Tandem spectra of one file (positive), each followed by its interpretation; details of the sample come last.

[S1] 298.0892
{"peaks": {"298.0896": [1.00, "C11H17NNaO7+ (precursor)"],"226.0690": [0.37, "C8H13NNaO5+ loss of C3H4O2"],"208.0584": [0.12, "C8H11NNaO4+ loss of C3H6O3"],"166.0728": 0.02,"155.1180": 0.01,"152.0569": 0.17,"148.0373": 0.01,"138.0551": 0.01,"113.0210": [0.03, "C3H6NaO3+"],"83.0105": [0.03, "C2H4NaO2+"]}}
Identity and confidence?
Likely formula C11H17NO7 ([M+Na]+, ion C11H17NNaO7+). (p = 0.96). Elutes at 33 s.
Candidates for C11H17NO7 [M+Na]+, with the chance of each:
CC(O)=NC1C2OCC(O2)C(O)C1OC(C)C(=O)O, p=48%
CC(=O)NC1C2COC(O2)C(O)C1OC(C)C(=O)O, p=5%
none of these, p=47%

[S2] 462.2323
{"peaks": {"462.2327": [1.00, "C20H33N5NaO6+ (precursor)"],"445.2069": [0.08, "C20H30N4NaO6+ loss of NH3"],"417.2116": [0.19, "C19H30N4NaO5+ loss of CH3NO"],"357.1768": [0.01, "C15H25N4O6+"],"334.1738": 0.22,"320.1565": 0.01,"316.1649": 0.01,"288.1684": 0.01,"266.1102": [0.03, "C7H16N5O6+"],"247.1060": 0.01,"244.0932": [0.02, "C9H14N3O5+"],"237.1213": [0.12, "C10H18N2NaO3+"],"219.1106": [0.03, "C10H16N2NaO2+"],"216.0985": [0.02, "C8H14N3O4+"],"197.1291": 0.01,"169.1334": [0.02, "C9H17N2O+"],"169.0581": [0.02, "C5H10N2NaO3+"],"151.0480": [0.02, "C5H8N2NaO2+"],"150.0529": 0.01,"138.0526": [0.06, "C5H9NNaO2+"],"129.1028": [0.02, "C6H13N2O+"],"102.0551": 0.01,"86.0967": [0.02, "C5H12N+"],"84.0810": 0.01,"84.0446": 0.01}}
Identity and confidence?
Likely formula C20H33N5O6 ([M+Na]+, ion C20H33N5NaO6+). This ion alone may not settle the call. (p = 0.93). Elutes at 34 s.

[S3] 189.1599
{"peaks": {"144.1020": [1.00, "C7H14NO2+ loss of C2H7N"],"130.0863": 0.02,"126.0914": [0.54, "C7H12NO+ loss of C2H9NO"],"118.0863": 0.03,"112.0757": [0.07, "C6H10NO+ loss of C3H11NO"],"102.0914": [0.20, "C5H12NO+ loss of C4H9NO"],"85.0650": [0.74, "C5H9O+"],"84.0810": [0.83, "C5H10N+"]}}
Which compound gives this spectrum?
Ion formula C9H21N2O2+; adduct and structure open. (p = 0.98). Elutes at 35 s.

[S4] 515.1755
{"peaks": {"417.1985": [0.59, "C17H29N4O8+ loss of H3PO4"],"399.1877": 0.44,"398.0973": [0.08, "C12H21N3O10P+"],"373.1723": 0.24,"355.1619": 0.08,"354.0704": [0.06, "C10H17N3O9P+"],"300.1188": [0.43, "C12H18N3O6+"],"298.1415": [0.05, "C11H25NO6P+"],"282.1084": [0.61, "C12H16N3O5+"],"272.1250": 0.03,"269.0533": [0.11, "C7H14N2O7P+"],"264.0980": [0.27, "C12H14N3O4+"],"256.0930": [1.00, "C10H14N3O5+"],"254.1140": [0.21, "C11H16N3O4+"],"247.1292": [0.07, "C10H19N2O5+"],"238.0825": [0.43, "C10H12N3O4+"],"236.1036": [0.11, "C11H14N3O3+"],"231.0980": [0.06, "C9H15N2O5+"],"229.1186": [0.40, "C10H17N2O4+"],"228.0992": [0.08, "C7H19NO5P+"],"225.0278": [0.04, "C5H10N2O6P+"],"211.1082": [0.04, "C10H15N2O3+"],"210.0871": [0.18, "C9H12N3O3+"],"207.0770": [0.07, "C10H11N2O3+"],"203.1024": 0.03,"183.1131": [0.29, "C9H15N2O2+"],"181.0609": [0.06, "C8H9N2O3+"],"171.0769": [0.17, "C7H11N2O3+"],"153.0662": [0.32, "C7H9N2O2+"],"143.0816": [0.15, "C6H11N2O2+"],"127.0501": 0.02,"125.0711": [0.18, "C6H9N2O+"],"118.0864": [0.13, "C5H12NO2+"],"114.0549": [0.04, "C5H8NO2+"],"102.0551": [0.27, "C4H8NO2+"],"84.0446": [0.16, "C4H6NO+"]}}
Identity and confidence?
Likely formula C17H31N4O12P ([M+H]+, ion C17H32N4O12P+). (p = 0.98). Elutes at 38 s.

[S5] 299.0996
{"peaks": {"299.0977": [0.04, "C9H20N2O7P+ (precursor)"],"276.0758": 0.02,"201.1235": [1.00, "C9H17N2O3+ loss of H3PO4"],"183.1134": 0.04,"173.1288": [0.36, "C8H17N2O2+"],"172.0970": [0.09, "C8H14NO3+"],"155.1182": [0.13, "C8H15N2O+"],"128.1068": 0.02,"126.0916": [0.06, "C7H12NO+"],"86.0966": [0.26, "C5H12N+"]}}
Identity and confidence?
Likely formula C9H19N2O7P ([M+H]+, ion C9H20N2O7P+). Likely class: Carboxylic acids and derivatives. (p = 0.99). Elutes at 43 s.

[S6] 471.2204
{"peaks": {"454.1951": 0.04,"437.1678": 0.06,"409.1703": [0.06, "C18H25N4O7+ loss of CH6N2O"],"326.1356": [0.07, "C14H20N3O6+"],"325.1519": [0.05, "C14H21N4O5+"],"261.1196": 0.03,"244.0938": [0.09, "C9H14N3O5+"],"227.0673": 0.03,"226.0836": 0.04,"211.1081": [1.00, "C10H15N2O3+"],"169.0980": [0.07, "C8H13N2O2+"],"147.0766": [0.35, "C5H11N2O3+"],"141.1024": [0.32, "C7H13N2O+"],"130.0501": [0.26, "C5H8NO3+"],"113.1081": 0.04,"101.0711": [0.08, "C4H9N2O+"],"87.0555": [0.18, "C3H7N2O+"],"85.0402": [0.04, "C3H5N2O+"],"84.0445": [0.09, "C4H6NO+"]}}
Which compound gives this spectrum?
Likely formula C19H30N6O8 ([M+H]+, ion C19H31N6O8+). Likely class: Carboxylic acids and derivatives. (p = 0.97). Elutes at 46 s.

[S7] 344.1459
{"peaks": {"344.1454": [0.06, "C14H22N3O7+ (precursor)"],"326.1348": 0.03,"298.1398": 0.02,"231.0976": [0.05, "C9H15N2O5+"],"229.1187": [0.04, "C10H17N2O4+"],"227.1031": [0.11, "C10H15N2O4+"],"199.1079": [0.12, "C9H15N2O3+"],"197.0923": [1.00, "C9H13N2O3+"],"183.1127": 0.03,"155.0818": [0.16, "C7H11N2O2+"],"148.0606": [0.39, "C5H10NO4+"],"130.0501": [0.12, "C5H8NO3+"],"127.0868": [0.48, "C6H11N2O+"],"102.0551": [0.40, "C4H8NO2+"],"99.0919": [0.05, "C5H11N2+"],"85.0399": 0.02,"84.0446": [0.15, "C4H6NO+"]}}
What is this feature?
Likely formula C14H21N3O7 ([M+H]+, ion C14H22N3O7+). (p = 0.98). Elutes at 46 s.

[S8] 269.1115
{"peaks": {"269.1115": [1.00, "C10H18N2NaO5+ (precursor)"],"265.7831": 0.01,"252.1344": 0.17,"252.0851": [0.02, "C10H15NNaO5+ loss of NH3"],"241.0130": 0.02,"223.0031": 0.03,"209.1296": 0.02,"172.0404": 0.02,"169.9534": 0.01,"156.0269": [0.36, "C4H7NNaO4+"],"154.0843": [0.18, "C6H13NNaO2+"],"125.0710": 0.01,"110.0715": 0.02,"80.9480": 0.02}}
What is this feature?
Likely formula C10H18N2O5 ([M+Na]+, ion C10H18N2NaO5+). (p = 0.94). Elutes at 48 s.
Candidates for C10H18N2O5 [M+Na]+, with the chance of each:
aspartylleucine, CC(C)CC(NC(=O)C(N)CC(=O)O)C(=O)O, p=7%
Ile-Asp, CCC(C)C(N)C(=O)NC(CC(=O)O)C(=O)O, p=3%
none of these, p=90%

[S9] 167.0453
{"peaks": {"167.0452": [0.96, "C7H7N2O3+ (precursor)"],"140.0341": [1.00, "C6H6NO3+ loss of HCN"],"122.0235": 0.02,"112.0393": 0.04,"104.0131": 0.04,"102.9703": 0.05,"94.0287": 0.03,"84.9598": 0.27}}
Identity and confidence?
Likely formula C7H6N2O3 ([M+H]+, ion C7H7N2O3+). Likely class: Pyridines and derivatives. (p = 1.00). Elutes at 49 s.
Candidates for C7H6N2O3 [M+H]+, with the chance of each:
6-carbamoylpyridine-2-carboxylic acid, NC(=O)c1cccc(C(=O)O)n1, p=12%
2-carbamoylpyridine-4-carboxylic acid, NC(=O)c1cc(C(=O)O)ccn1, p=8%
none of these, p=80%

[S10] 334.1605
{"peaks": {"334.1653": 0.09,"247.1294": [0.09, "C10H19N2O5+ loss of C3H5NO2"],"243.1336": [0.57, "C11H19N2O4+ loss of C2H5NO3"],"219.1346": [0.11, "C9H19N2O4+"],"218.2151": 0.05,"203.0663": [0.91, "C7H11N2O5+"],"202.0699": 0.09,"201.1237": [0.22, "C9H17N2O3+"],"197.1287": [0.27, "C10H17N2O2+"],"184.0725": [0.08, "C7H10N3O3+"],"175.0718": [0.90, "C6H11N2O4+"],"173.1293": [0.09, "C8H17N2O2+"],"157.0608": [0.80, "C6H9N2O3+"],"156.0770": [0.12, "C6H10N3O2+"],"155.1196": 0.06,"132.1019": [0.69, "C6H14NO2+"],"130.0499": [0.27, "C5H8NO3+"],"129.0659": [0.34, "C5H9N2O2+"],"115.0506": [0.10, "C4H7N2O2+"],"112.0393": [0.08, "C5H6NO2+"],"88.0393": [0.06, "C3H6NO2+"],"86.0966": [1.00, "C5H12N+"],"84.0448": [0.20, "C4H6NO+"]}}
What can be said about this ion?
Likely formula C13H23N3O7 ([M+H]+, ion C13H24N3O7+). (p = 0.99). Elutes at 49 s.
Candidates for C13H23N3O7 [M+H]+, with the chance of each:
Ser-Asp-Leu, CC(C)CC(NC(=O)C(CC(=O)O)NC(=O)C(N)CO)C(=O)O, p=8%
Ser-Asp-Ile, CCC(C)C(NC(=O)C(CC(=O)O)NC(=O)C(N)CO)C(=O)O, p=5%
none of these, p=87%

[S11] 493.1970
{"peaks": {"493.1967": [0.68, "C19H33N4O9S+ (precursor)"],"394.1277": [0.17, "C14H24N3O8S+ loss of C5H9NO"],"376.1170": [0.05, "C14H22N3O7S+"],"358.1155": 0.04,"346.1434": [0.20, "C14H24N3O5S+"],"328.1327": [0.06, "C14H22N3O4S+"],"318.1483": [0.17, "C13H24N3O4S+"],"291.7202": 0.04,"279.1013": 0.16,"270.1452": [0.16, "C12H20N3O4+"],"252.1348": [0.08, "C12H18N3O3+"],"247.0750": 0.40,"229.0630": 0.04,"228.9324": 0.04,"219.0799": 0.37,"215.1030": [0.59, "C9H15N2O4+"],"171.0766": [1.00, "C7H11N2O3+"],"169.0971": [0.07, "C8H13N2O2+"],"154.0501": [0.07, "C7H8NO3+"],"148.0609": [0.37, "C5H10NO4+"],"130.0501": [0.05, "C5H8NO3+"],"113.8851": 0.03,"104.0530": [0.48, "C4H10NS+"],"84.0445": [0.06, "C4H6NO+"]}}
What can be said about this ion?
Likely formula C19H32N4O9S ([M+H]+, ion C19H33N4O9S+). (p = 0.96). Elutes at 50 s.
Candidates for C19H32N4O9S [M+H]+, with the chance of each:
CSCCC(NC(=O)C(CC(=O)O)NC(=O)C(N)C(C)C)C(=O)NC(CCC(=O)O)C(=O)O (in silico), p=16%
none of these, p=84%

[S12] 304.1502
{"peaks": {"304.1498": [0.03, "C12H22N3O6+ (precursor)"],"286.1397": [0.07, "C12H20N3O5+ loss of H2O"],"268.1300": 0.02,"258.1449": 0.04,"240.1348": [0.39, "C11H18N3O3+ loss of CH2O2 + H2O"],"189.1238": [0.18, "C8H17N2O3+"],"173.0560": [0.28, "C6H9N2O4+"],"171.1134": 0.02,"159.1133": [0.08, "C7H15N2O2+"],"145.0609": [0.42, "C5H9N2O3+"],"143.1179": [0.20, "C7H15N2O+"],"132.1020": [0.66, "C6H14NO2+"],"128.0347": [0.06, "C5H6NO3+"],"127.0503": [0.25, "C5H7N2O2+"],"117.0662": 0.04,"99.0554": [0.06, "C4H7N2O+"],"86.0966": [1.00, "C5H12N+"],"84.0446": 0.03}}
What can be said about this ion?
Likely formula C12H21N3O6 ([M+H]+, ion C12H22N3O6+). Likely class: Polypeptides. (p = 1.00). Elutes at 58 s.
Candidates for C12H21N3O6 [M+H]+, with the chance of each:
Asp-Gly-Leu, CC(C)CC(NC(=O)CNC(=O)C(N)CC(=O)O)C(=O)O, p=17%
Asp-Gly-Ile, CCC(C)C(NC(=O)CNC(=O)C(N)CC(=O)O)C(=O)O, p=9%
none of these, p=74%

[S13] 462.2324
{"peaks": {"462.2333": [1.00, "C20H33N5NaO6+ (precursor)"],"457.4555": 0.02,"445.2063": [0.44, "C20H30N4NaO6+ loss of NH3"],"435.7382": 0.02,"373.2218": [0.51, "C18H30N4NaO3+ loss of C2H3NO3"],"357.2297": 0.01,"348.1898": [0.11, "C16H27N3NaO4+"],"347.2057": 0.02,"302.1856": 0.04,"252.0959": [0.03, "C9H15N3NaO4+"],"251.1367": [0.03, "C11H20N2NaO3+"],"214.2257": 0.01,"187.0525": 0.01,"183.1505": 0.02,"155.0433": 0.02,"150.0201": 0.01,"147.0766": [0.02, "C5H11N2O3+"],"138.0530": 0.02,"119.0795": 0.01,"109.9589": 0.02,"86.0967": 0.02}}
Identity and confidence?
Likely formula C20H33N5O6 ([M+Na]+, ion C20H33N5NaO6+). This ion alone may not settle the call. (p = 0.93). Elutes at 59 s.

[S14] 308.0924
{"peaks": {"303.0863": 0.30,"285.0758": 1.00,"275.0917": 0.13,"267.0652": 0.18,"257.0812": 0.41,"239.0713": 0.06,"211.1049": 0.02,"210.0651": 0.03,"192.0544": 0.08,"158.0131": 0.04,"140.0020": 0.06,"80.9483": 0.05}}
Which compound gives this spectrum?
No confident match or formula. Elutes at 60 s.

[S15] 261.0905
{"peaks": {"261.0903": [0.03, "C10H17N2O4S+ (precursor)"],"243.0805": [0.05, "C10H15N2O3S+ loss of H2O"],"215.0851": [0.10, "C9H15N2O2S+ loss of CH2O2"],"213.0873": [0.19, "C9H13N2O4+ loss of CH4S"],"195.0766": [0.69, "C9H11N2O3+ loss of CH6OS"],"167.0818": [1.00, "C8H11N2O2+ loss of C2H6O2S"],"139.0508": 0.03,"132.1020": 0.04,"122.0601": [0.06, "C7H8NO+"],"104.0530": [0.06, "C4H10NS+"],"102.0550": 0.02,"86.0966": [0.04, "C5H12N+"],"84.0445": [0.09, "C4H6NO+"]}}
What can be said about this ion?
Likely formula C10H16N2O4S ([M+H]+, ion C10H17N2O4S+). (p = 0.95). Elutes at 61 s.

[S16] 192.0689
{"peaks": {"150.0585": [0.55, "C5H12NO2S+ loss of C2H2O"],"146.0635": [0.20, "C6H12NOS+ loss of CH2O2"],"144.0657": [0.94, "C6H10NO3+ loss of CH4S"],"133.0319": [0.37, "C5H9O2S+ loss of C2H5NO"],"104.0529": [1.00, "C4H10NS+ loss of C3H4O3"],"102.0551": [0.08, "C4H8NO2+ loss of C3H6OS"],"98.0602": [0.64, "C5H8NO+ loss of C2H6O2S"]}}
Annotation?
[M+H]+ of N-acetyl-dl-methionine (C7H13NO3S); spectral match. OC(=O)C(CCSC)NC(C)=O The spectrum does not separate it from CCCC(=O)NC(CS)C(=O)O. Class: Organic acids and derivatives / Carboxylic acids and derivatives. Elutes at 70 s.

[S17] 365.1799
{"peaks": {"365.1799": [1.00, "C15H26N4NaO5+ (precursor)"],"347.1708": [0.07, "C15H24N4NaO4+ loss of H2O"],"329.1577": 0.07,"252.0957": [0.77, "C9H15N3NaO4+"],"234.0854": [0.21, "C9H13N3NaO3+"],"155.0429": [0.32, "C4H8N2NaO3+"]}}
Annotation?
Likely formula C15H26N4O5 ([M+Na]+, ion C15H26N4NaO5+). (p = 0.99). Elutes at 70 s.

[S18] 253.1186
{"peaks": {"253.1188": [0.17, "C12H17N2O4+ (precursor)"],"235.1085": [0.02, "C12H15N2O3+ loss of H2O"],"207.1131": [0.28, "C11H15N2O2+ loss of CH2O2"],"166.0865": [1.00, "C9H12NO2+ loss of C3H5NO2"],"162.0913": [0.05, "C10H12NO+ loss of C2H5NO3"],"131.0493": [0.02, "C9H7O+"],"120.0809": [0.82, "C8H10N+"],"110.0602": 0.07}}
Which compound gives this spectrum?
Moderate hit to Ser-phe, NC(CO)C(=O)NC(Cc1ccccc1)C(=O)O; C12H16N2O4 as [M+H]+. The formula is firmer than the structure. (Organic acids and derivatives > Carboxylic acids and derivatives). Elutes at 72 s.

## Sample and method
Sample origin: Bacillus subtilis
Instrument: Q Exactive
This injection: time: 96 h; genotype: wild type; medium: LB agar
Title: Pseud Bac timecourse 2
Repository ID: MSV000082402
